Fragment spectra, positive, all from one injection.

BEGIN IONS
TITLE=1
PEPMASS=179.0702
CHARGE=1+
91.0542 9 C7H7+ benzyl/tropylium
95.0493 7 C6H7O+ (C4H4O2 lost)
105.0698 15 C8H9+ (C2H2O3 lost)
119.0491 35 C8H7O+ (C2H4O2 lost)
133.0650 18 C9H9O+ (CH2O2 lost)
133.1010 8
147.0440 100 C9H7O2+ coumaroyl acylium
151.0758 6 C9H11O2+ (CO lost)
161.0598 57 C10H9O2+ (H2O lost)
179.0704 68 C10H11O3+ (precursor)
END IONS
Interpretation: Neutral formula C10H10O3 ([M+H]+); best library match Coniferyl aldehyde, SMILES COc1cc(C=CC=O)ccc1O. Class: Benzenoids / Phenols. Elutes at 58 s.

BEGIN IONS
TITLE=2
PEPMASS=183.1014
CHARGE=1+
95.0492 79 C6H7O+ (C4H8O2 lost)
95.0855 10 C7H11+ (C3H4O3 lost)
99.0441 12 C5H7O2+ (C5H8O lost)
123.0441 100 C7H7O2+ (C3H8O lost)
123.0805 13 C8H11O+ (C2H4O2 lost)
125.0596 14 C7H9O2+ (C3H6O lost)
140.0467 27 C7H8O3+•
155.0703 36 C8H11O3+ (C2H4 lost)
165.0909 13 C10H13O2+ (H2O lost)
183.1011 18 C10H15O3+ (precursor)
END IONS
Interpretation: C10H15O3+; most likely C10H14O3 as [M+H]+. No structure assigned. Elutes at 53 s.
Chance of each structure for C10H14O3 [M+H]+: Ramulosin, CC1CC2CCCC(O)=C2C(=O)O1, p=0.10 | Xylariolide F, Cc1oc(=O)ccc1CCC(C)O, p=0.05 | not listed, p=0.85

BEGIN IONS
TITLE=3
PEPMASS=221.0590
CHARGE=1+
107.0602 2 C6H7N2+ (C4H3ClN2 lost)
108.0681 5 C6H8N2+•
169.0632 2
185.0822 17 C10H9N4+ (HCl lost)
186.0900 50 C10H10N4+•
204.0327 1
221.0590 100 C10H10ClN4+ (precursor)
END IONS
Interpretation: The ion is C10H10ClN4+. Elutes at 53 s.

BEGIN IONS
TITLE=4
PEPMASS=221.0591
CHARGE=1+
107.0605 2
108.0681 5 C6H8N2+•
169.0634 2
170.0708 1
185.0821 17 C10H9N4+ (HCl lost)
186.0899 49 C10H10N4+•
221.0589 100 C10H10ClN4+ (precursor)
END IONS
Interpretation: The ion is C10H10ClN4+. Elutes at 58 s.

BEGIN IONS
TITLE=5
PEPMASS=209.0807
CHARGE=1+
103.0542 21 C8H7+ (C3H6O4 lost)
121.0648 35 C8H9O+ (C3H4O3 lost)
123.0803 32 C8H11O+ (C3H2O3 lost)
131.0492 22 C9H7O+ (C2H6O3 lost)
145.0285 41 C9H5O2+ (C2H8O2 lost)
149.0598 49 C9H9O2+ (C2H4O2 lost)
151.1117 44
177.0546 100 C10H9O3+ (CH4O lost)
191.0704 46 C11H11O3+ (H2O lost)
209.0806 74 C11H13O4+ (precursor)
END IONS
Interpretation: The ion is C11H13O4+. Elutes at 56 s.

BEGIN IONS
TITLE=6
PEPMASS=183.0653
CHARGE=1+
95.0491 86 C6H7O+ (C3H4O3 lost)
95.0854 8 C7H11+ (C2O4 lost)
99.0442 10 C5H7O2+ (C4H4O2 lost)
123.0440 100 C7H7O2+ (C2H4O2 lost)
123.0803 14
125.0598 12 C7H9O2+ (C2H2O2 lost)
140.0468 32 C7H8O3+•
155.0703 37 C8H11O3+ (CO lost)
165.0907 16
183.0654 13 C9H11O4+ (precursor)
END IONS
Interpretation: C9H11O4+; most likely C9H10O4 as [M+H]+. No structure assigned. Elutes at 58 s.
Chance of each structure for C9H10O4 [M+H]+: Syringaldehyde, COc1cc(C=O)cc(OC)c1O, p=0.28 | 5-hydroxy-2,4-dimethoxybenzaldehyde, COc1cc(OC)c(C=O)cc1O, p=0.03 | 4-hydroxy-2,5-dimethoxybenzaldehyde, COc1cc(C=O)c(OC)cc1O, p=0.03 | not listed, p=0.66

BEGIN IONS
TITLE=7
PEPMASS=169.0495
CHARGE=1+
81.0699 7 C6H9+ (C2O4 lost)
109.0285 35 C6H5O2+ (C2H4O2 lost)
109.0649 12
111.0441 19 C6H7O2+ (C2H2O2 lost)
123.0805 10
125.0599 9 C7H9O2+ (CO2 lost)
126.0313 23 C6H6O3+•
141.0546 100 C7H9O3+ (CO lost)
154.0264 9
169.0495 62 C8H9O4+ (precursor)
END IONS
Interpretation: The ion is C8H9O4+. Elutes at 52 s.

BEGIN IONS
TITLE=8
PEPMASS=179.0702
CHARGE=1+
91.0542 13 C7H7+ (C3H4O3 lost)
105.0698 19 C8H9+ (C2H2O3 lost)
119.0492 38 C8H7O+ (C2H4O2 lost)
133.0650 26 C9H9O+ (CH2O2 lost)
133.1011 12
137.0960 8
147.0440 100 C9H7O2+ (CH4O lost)
161.0596 66 C10H9O2+ (H2O lost)
161.0961 11
179.0703 64 C10H11O3+ (precursor)
END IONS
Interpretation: Formula C10H10O3, ion [M+H]+. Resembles Coniferyl aldehyde (COc1cc(C=CC=O)ccc1O) but not peak for peak; possibly an isomer. Elutes at 52 s.

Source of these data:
Instrument: Q Exactive
Run details: run type: blank
Study: Homechem LCMS data
Tags: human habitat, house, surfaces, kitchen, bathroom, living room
